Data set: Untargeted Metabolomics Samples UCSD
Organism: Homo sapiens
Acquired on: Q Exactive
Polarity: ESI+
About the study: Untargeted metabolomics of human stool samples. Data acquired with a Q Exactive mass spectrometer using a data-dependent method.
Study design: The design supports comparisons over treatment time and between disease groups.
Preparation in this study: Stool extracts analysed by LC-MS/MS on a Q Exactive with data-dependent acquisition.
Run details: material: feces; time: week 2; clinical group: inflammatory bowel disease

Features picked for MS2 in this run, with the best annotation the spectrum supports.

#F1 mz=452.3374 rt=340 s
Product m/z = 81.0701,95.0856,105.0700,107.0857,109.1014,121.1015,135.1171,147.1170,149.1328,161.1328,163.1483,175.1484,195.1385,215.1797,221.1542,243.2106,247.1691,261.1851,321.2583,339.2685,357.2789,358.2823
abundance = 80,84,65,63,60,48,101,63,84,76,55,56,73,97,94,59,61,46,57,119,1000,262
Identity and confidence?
Composition C26H46NO5+; not identified further. Likely class: Steroids and steroid derivatives.
Annotated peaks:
  357.2789 C24H37O2+ (loss of C2H9NO3)
  339.2685 C24H35O+ (loss of C2H11NO4)
  321.2583 C24H33+ (loss of C2H13NO5)
  261.1851 C17H25O2+ (loss of C9H21NO3)
  247.1691 C16H23O2+
  243.2106 C18H27+
  221.1542 C14H21O2+
  215.1797 C16H23+
  195.1385 C12H19O2+
  175.1484 C13H19+
  163.1483 C12H19+
  161.1328 C12H17+
  149.1328 C11H17+
  147.1170 C11H15+
  135.1171 C10H15+
  121.1015 C9H13+
  109.1014 C8H13+
  107.0857 C8H11+
  105.0700 C8H9+
  95.0856 C7H11+
  81.0701 C6H9+

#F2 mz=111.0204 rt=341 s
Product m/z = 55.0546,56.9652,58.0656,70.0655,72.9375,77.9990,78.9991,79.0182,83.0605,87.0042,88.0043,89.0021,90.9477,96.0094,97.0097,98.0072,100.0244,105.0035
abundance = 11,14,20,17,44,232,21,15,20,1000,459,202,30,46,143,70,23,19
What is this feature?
No confident match or formula.

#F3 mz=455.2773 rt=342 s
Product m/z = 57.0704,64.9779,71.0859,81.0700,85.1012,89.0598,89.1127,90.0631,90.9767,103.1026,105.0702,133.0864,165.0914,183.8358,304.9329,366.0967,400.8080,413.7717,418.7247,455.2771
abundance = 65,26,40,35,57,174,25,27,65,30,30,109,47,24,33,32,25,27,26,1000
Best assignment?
Composition C26H40NaO5+; not identified further. This ion alone may not settle the call.
Annotated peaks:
  455.2771 C26H40NaO5+ (precursor)
  165.0914 C10H13O2+
  105.0702 C8H9+
  85.1012 C6H13+
  81.0700 C6H9+
  71.0859 C5H11+
  57.0704 C4H9+

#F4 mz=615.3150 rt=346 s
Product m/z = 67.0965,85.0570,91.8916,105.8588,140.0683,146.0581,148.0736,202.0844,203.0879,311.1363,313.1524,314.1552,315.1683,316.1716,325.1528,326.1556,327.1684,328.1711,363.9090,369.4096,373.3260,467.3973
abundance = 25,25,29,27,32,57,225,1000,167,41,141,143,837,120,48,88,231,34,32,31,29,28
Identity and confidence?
Likely formula C33H44N4O6 ([M+Na]+, ion C33H44N4NaO6+). Likely class: Tetrapyrroles and derivatives.
Annotated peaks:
  327.1684 C17H24N2NaO3+
  326.1556 C23H20NO+
  325.1528 C17H22N2NaO3+
  315.1683 C16H24N2NaO3+
  314.1552 C22H20NO+
  313.1524 C16H22N2NaO3+
  202.0844 C10H13NNaO2+
  148.0736 C7H11NNaO+
  146.0581 C7H9NNaO+
Chance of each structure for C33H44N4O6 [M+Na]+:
  C=CC1=C(C)C(Cc2[nH]c(CC3=C(CCC(=O)O)C(C)C(=CC4NC(=O)C(C)C4CC)N3)c(CCC(=O)O)c2C)NC1=O, p=14%
  something else, p=86%

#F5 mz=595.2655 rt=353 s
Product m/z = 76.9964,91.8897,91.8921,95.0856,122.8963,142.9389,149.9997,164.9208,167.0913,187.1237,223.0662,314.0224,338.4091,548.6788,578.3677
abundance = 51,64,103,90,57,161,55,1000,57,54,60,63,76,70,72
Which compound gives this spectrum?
No annotation.

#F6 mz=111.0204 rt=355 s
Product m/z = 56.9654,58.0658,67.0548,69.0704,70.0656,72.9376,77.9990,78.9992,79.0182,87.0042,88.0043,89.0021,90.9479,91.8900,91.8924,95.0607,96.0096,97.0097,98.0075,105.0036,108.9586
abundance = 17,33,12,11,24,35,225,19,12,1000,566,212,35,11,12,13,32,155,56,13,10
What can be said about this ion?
Not annotated.

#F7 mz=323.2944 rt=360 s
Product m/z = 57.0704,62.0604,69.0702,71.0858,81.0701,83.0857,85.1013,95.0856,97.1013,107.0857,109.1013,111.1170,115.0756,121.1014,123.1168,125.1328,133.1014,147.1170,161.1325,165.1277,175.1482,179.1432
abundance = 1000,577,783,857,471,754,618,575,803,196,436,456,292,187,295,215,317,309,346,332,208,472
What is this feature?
Composition C21H39O2+; not identified further. Likely class: Fatty Acyls.
Annotated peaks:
  179.1432 C12H19O+ (loss of C9H20O)
  175.1482 C13H19+ (loss of C8H20O2)
  165.1277 C11H17O+ (loss of C10H22O)
  161.1325 C12H17+ (loss of C9H22O2)
  147.1170 C11H15+ (loss of C10H24O2)
  133.1014 C10H13+ (loss of C11H26O2)
  125.1328 C9H17+ (loss of C12H22O2)
  123.1168 C9H15+
  121.1014 C9H13+
  115.0756 C6H11O2+
  111.1170 C8H15+
  109.1013 C8H13+
  107.0857 C8H11+
  97.1013 C7H13+
  95.0856 C7H11+
  85.1013 C6H13+
  83.0857 C6H11+
  81.0701 C6H9+
  71.0858 C5H11+
  69.0702 C5H9+
  57.0704 C4H9+

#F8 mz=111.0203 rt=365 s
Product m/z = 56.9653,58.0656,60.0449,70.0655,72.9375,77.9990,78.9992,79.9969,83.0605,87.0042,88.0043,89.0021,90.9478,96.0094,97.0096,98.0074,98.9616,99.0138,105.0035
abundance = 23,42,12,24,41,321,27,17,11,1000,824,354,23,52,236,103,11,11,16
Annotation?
Unassigned.

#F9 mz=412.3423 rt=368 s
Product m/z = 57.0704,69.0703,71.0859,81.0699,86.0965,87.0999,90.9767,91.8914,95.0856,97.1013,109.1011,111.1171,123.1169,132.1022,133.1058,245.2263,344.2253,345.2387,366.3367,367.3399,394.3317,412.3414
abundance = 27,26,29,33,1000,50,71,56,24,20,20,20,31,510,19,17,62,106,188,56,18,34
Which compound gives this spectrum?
Composition C24H46NO4+; not identified further. Likely class: Carboxylic acids and derivatives.
Annotated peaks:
  412.3414 C24H46NO4+ (precursor)
  366.3367 C23H44NO2+ (loss of CH2O2)
  132.1022 C6H14NO2+
  86.0965 C5H12N+

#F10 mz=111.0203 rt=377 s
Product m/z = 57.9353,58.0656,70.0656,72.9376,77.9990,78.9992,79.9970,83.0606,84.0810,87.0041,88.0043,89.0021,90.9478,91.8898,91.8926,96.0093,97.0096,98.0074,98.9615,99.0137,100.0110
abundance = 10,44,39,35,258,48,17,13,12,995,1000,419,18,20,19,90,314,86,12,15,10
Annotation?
No confident match or formula.

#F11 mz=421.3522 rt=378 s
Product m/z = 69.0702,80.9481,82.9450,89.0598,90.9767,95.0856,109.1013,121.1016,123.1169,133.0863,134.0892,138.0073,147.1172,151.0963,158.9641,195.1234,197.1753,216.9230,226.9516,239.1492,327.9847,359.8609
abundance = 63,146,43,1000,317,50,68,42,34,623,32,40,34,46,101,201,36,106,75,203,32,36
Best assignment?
Likely formula C23H48O6 ([M+H]+, ion C23H49O6+). Likely class: Organooxygen compounds.
Annotated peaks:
  239.1492 C10H23O6+ (loss of C13H26)
  195.1234 C8H19O5+
  151.0963 C6H15O4+
  121.1016 C9H13+
  109.1013 C8H13+
  95.0856 C7H11+
  69.0702 C5H9+
Chance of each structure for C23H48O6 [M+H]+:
  2-[2-[2-[2-(2-tridecoxyethoxy)ethoxy]ethoxy]ethoxy]ethanol, CCCCCCCCCCCCCOCCOCCOCCOCCOCCO, p=30%
  something else, p=70%

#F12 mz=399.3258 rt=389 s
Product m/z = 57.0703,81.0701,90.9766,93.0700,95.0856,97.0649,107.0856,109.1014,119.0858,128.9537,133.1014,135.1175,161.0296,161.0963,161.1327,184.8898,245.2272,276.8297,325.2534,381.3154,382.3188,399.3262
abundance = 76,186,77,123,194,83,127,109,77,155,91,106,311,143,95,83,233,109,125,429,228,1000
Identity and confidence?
Composition C27H43O2+; not identified further.
Annotated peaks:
  399.3262 C27H43O2+ (precursor)
  381.3154 C27H41O+ (loss of H2O)
  325.2534 C23H33O+ (loss of C4H10O)
  245.2272 C18H29+ (loss of C9H14O2)
  161.1327 C12H17+
  161.0963 C11H13O+
  135.1175 C10H15+
  133.1014 C10H13+
  119.0858 C9H11+
  109.1014 C8H13+
  107.0856 C8H11+
  97.0649 C6H9O+
  95.0856 C7H11+
  93.0700 C7H9+
  81.0701 C6H9+
  57.0703 C4H9+
Chance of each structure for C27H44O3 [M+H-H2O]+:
  Secalciferol, C=C1CCC(O)CC1=CC=C1CCCC2(C)C1CCC2C(C)CCC(O)C(C)(C)O, p=30%
  Calcitriol, C=C1C(=CC=C2CCCC3(C)C2CCC3C(C)CCCC(C)(C)O)CC(O)CC1O, p=27%
  Tacalcitol, C=C1C(=CC=C2CCCC3(C)C2CCC3C(C)CCC(O)C(C)C)CC(O)CC1O, p=10%
  something else, p=33%

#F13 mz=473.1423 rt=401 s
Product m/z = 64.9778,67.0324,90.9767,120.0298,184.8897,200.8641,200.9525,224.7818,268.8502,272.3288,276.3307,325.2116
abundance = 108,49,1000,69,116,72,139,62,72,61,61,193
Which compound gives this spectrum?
No confident match or formula.

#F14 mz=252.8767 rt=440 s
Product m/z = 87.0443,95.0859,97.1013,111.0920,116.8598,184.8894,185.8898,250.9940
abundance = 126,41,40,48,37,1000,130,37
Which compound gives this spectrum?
Unassigned.

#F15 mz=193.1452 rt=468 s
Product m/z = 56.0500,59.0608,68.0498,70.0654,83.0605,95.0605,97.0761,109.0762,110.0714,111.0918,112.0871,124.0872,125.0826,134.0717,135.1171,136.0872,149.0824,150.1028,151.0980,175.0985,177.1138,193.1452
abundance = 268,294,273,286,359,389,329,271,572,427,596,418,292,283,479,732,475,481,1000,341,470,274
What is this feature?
Ion formula probably C10H17N4+. This ion alone may not settle the call.
Annotated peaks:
  193.1452 C10H17N4+ (precursor)
  151.0980 C7H11N4+ (loss of C3H6)
  150.1028 C8H12N3+ (loss of C2H5N)
  149.0824 C7H9N4+ (loss of C3H8)
  136.0872 C7H10N3+ (loss of C3H7N)
  134.0717 C7H8N3+ (loss of C3H9N)
  125.0826 C5H9N4+ (loss of C5H8)
  124.0872 C6H10N3+ (loss of C4H7N)
  112.0871 C5H10N3+ (loss of C5H7N)
  111.0918 C6H11N2+ (loss of C4H6N2)
  110.0714 C5H8N3+ (loss of C5H9N)
  109.0762 C6H9N2+ (loss of C4H8N2)
  97.0761 C5H9N2+ (loss of C5H8N2)
  95.0605 C5H7N2+ (loss of C5H10N2)
  83.0605 C4H7N2+ (loss of C6H10N2)
  70.0654 C4H8N+ (loss of C6H9N3)
  68.0498 C4H6N+ (loss of C6H11N3)
  59.0608 C2H7N2+ (loss of C8H10N2)
  56.0500 C3H6N+ (loss of C7H11N3)

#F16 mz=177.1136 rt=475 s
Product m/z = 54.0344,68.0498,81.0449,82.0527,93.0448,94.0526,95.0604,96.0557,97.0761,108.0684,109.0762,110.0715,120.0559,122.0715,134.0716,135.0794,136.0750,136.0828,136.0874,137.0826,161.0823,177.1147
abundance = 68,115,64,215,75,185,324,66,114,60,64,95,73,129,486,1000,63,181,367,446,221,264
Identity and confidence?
Composition C9H13N4+; not identified further. This ion alone may not settle the call.
Annotated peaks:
  177.1147 C9H13N4+ (precursor)
  161.0823 C8H9N4+ (loss of CH4)
  137.0826 C6H9N4+ (loss of C3H4)
  136.0874 C7H10N3+ (loss of C2H3N)
  135.0794 C7H9N3+•
  134.0716 C7H8N3+ (loss of C2H5N)
  122.0715 C6H8N3+ (loss of C3H5N)
  120.0559 C6H6N3+ (loss of C3H7N)
  110.0715 C5H8N3+ (loss of C4H5N)
  109.0762 C6H9N2+ (loss of C3H4N2)
  97.0761 C5H9N2+ (loss of C4H4N2)
  96.0557 C4H6N3+ (loss of C5H7N)
  95.0604 C5H7N2+ (loss of C4H6N2)
  94.0526 C5H6N2+•
  93.0448 C5H5N2+ (loss of C4H8N2)
  81.0449 C4H5N2+ (loss of C5H8N2)
  68.0498 C4H6N+ (loss of C5H7N3)
  54.0344 C3H4N+ (loss of C6H9N3)
